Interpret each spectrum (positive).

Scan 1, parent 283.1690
56.9655 [120] 81.0704 [109] [C6H9+] 93.0705 [137] [C7H9+] 95.0860 [143] [C7H11+] 105.0702 [101] [C8H9+] 107.0859 [109] [C8H11+] 119.0856 [180] [C9H11+] 121.1014 [95] [C9H13+] 131.0856 [1000] [C10H11+] 143.0857 [136] [C11H11+]
145.1016 [103] [C11H13+] 147.1175 [112] [C11H15+] 155.0856 [101] [C12H11+] 167.0854 [109] [C13H11+] 181.1011 [308] [C14H13+] 195.1164 [142] [C15H15+] 209.1327 [228] [C16H17+] 222.1396 [277] 223.1470 [103] 237.1635 [821] [C18H21+]
268.1455 [100] 283.1691 [996] [precursor]
Annotation: Ion formula C19H23O2+; adduct and structure open. Elutes at 4.2 min.

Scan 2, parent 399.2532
81.0704 [113] [C6H9+] 85.0655 [123] [C5H9O+] 93.0704 [86] [C7H9+] 95.0859 [119] [C7H11+] 105.0700 [111] [C8H9+] 107.0859 [235] [C8H11+] 110.0714 [235] 135.0807 [83] [C9H11O+] 145.1008 [117] [C11H13+] 149.0960 [279] [C10H13O+]
156.0768 [269] 159.1168 [95] [C12H15+] 171.1167 [83] [C13H15+] 185.1323 [82] [C14H17+] 227.1428 [114] [C16H19O+] 245.1535 [169] [C16H21O2+] 255.1385 [95] [C17H19O2+] 273.1483 [321] [C17H21O3+] 353.2478 [185] [C24H33O2+] 363.2303 [222]
381.2418 [419] [C25H33O3+] 399.2527 [1000] [precursor]
Annotation: Tentative composition C25H35O4+. Elutes at 4.2 min.

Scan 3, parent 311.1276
81.0704 [35] 93.0705 [34] 95.0496 [203] [C6H7O+] 95.0858 [31] 99.0444 [49] [C5H7O2+] 131.0492 [70] [C9H7O+] 133.0649 [72] [C9H9O+] 137.0596 [48] [C8H9O2+] 144.0808 [31] 145.0842 [33]
163.0753 [48] [C10H11O2+] 199.0762 [45] [C13H11O2+] 211.0753 [1000] [C14H11O2+] 212.0788 [77] 233.0955 [55] 235.0753 [251] [C16H11O2+] 251.1063 [124] [C17H15O2+] 261.0905 [48] 265.1214 [66] 275.1071 [124] [C19H15O2+]
293.1170 [242] [C19H17O3+] 311.1252 [135] [precursor]
Annotation: Ion formula C19H19O4+; adduct and structure open. Elutes at 4.2 min.

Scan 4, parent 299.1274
105.0702 [39] [C8H9+] 107.0494 [795] [C7H7O+ from *Cc1cccc(O)c1] 108.0527 [25] 121.0649 [47] [C8H9O+] 133.0648 [1000] [C9H9O+] 134.0681 [42] 145.0647 [79] [C10H9O+] 149.0596 [72] [C9H9O2+] 159.0803 [49] [C11H11O+] 161.0595 [29] [C10H9O2+]
235.1114 [61] [C17H15O+] 245.0958 [81] [C18H13O+] 248.0829 [28] 263.1063 [184] [C18H15O2+] 281.1169 [117] [C18H17O3+] 299.1275 [58] [precursor]
Annotation: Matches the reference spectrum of Enterolactone. Formula C18H18O4, ion [M+H]+, structure O=C1OCC(Cc2cccc(O)c2)C1Cc1cccc(O)c1. Compound class: Lignans, neolignans and related compounds > Furanoid lignans. Elutes at 4.2 min.

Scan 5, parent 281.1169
105.0702 [36] 107.0494 [61] [C7H7O+] 133.0648 [1000] [C9H9O+] 134.0681 [37] 149.0596 [102] [C9H9O2+] 245.0958 [73] [C18H13O+] 263.1064 [164] [C18H15O2+] 281.1169 [217] [precursor]
Annotation: Ion formula C18H17O3+; adduct and structure open. Class: Furanoid lignans. Elutes at 4.2 min.
Chance of each structure for C18H18O4 [M+H-H2O]+: 0.30 Enterolactone, O=C1OCC(Cc2cccc(O)c2)C1Cc1cccc(O)c1; 0.70 other

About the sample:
Sample origin: Rattus norvegicus
MS platform: Q Exactive
Preparation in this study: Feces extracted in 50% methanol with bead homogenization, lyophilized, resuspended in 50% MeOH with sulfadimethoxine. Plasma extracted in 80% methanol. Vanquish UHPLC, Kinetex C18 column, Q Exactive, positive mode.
Strain: Sprague Dawley
Method: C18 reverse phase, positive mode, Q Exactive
Material: feces
Latitude and longitude as deposited: 42.06 N, 87.67 W
Time: time point 2
Treatment: prebiotic diet (GOS and polydextrose)
Extract: methanol-water methanol-water (1:1)
Study: ONR Primary - Stool and Plasma
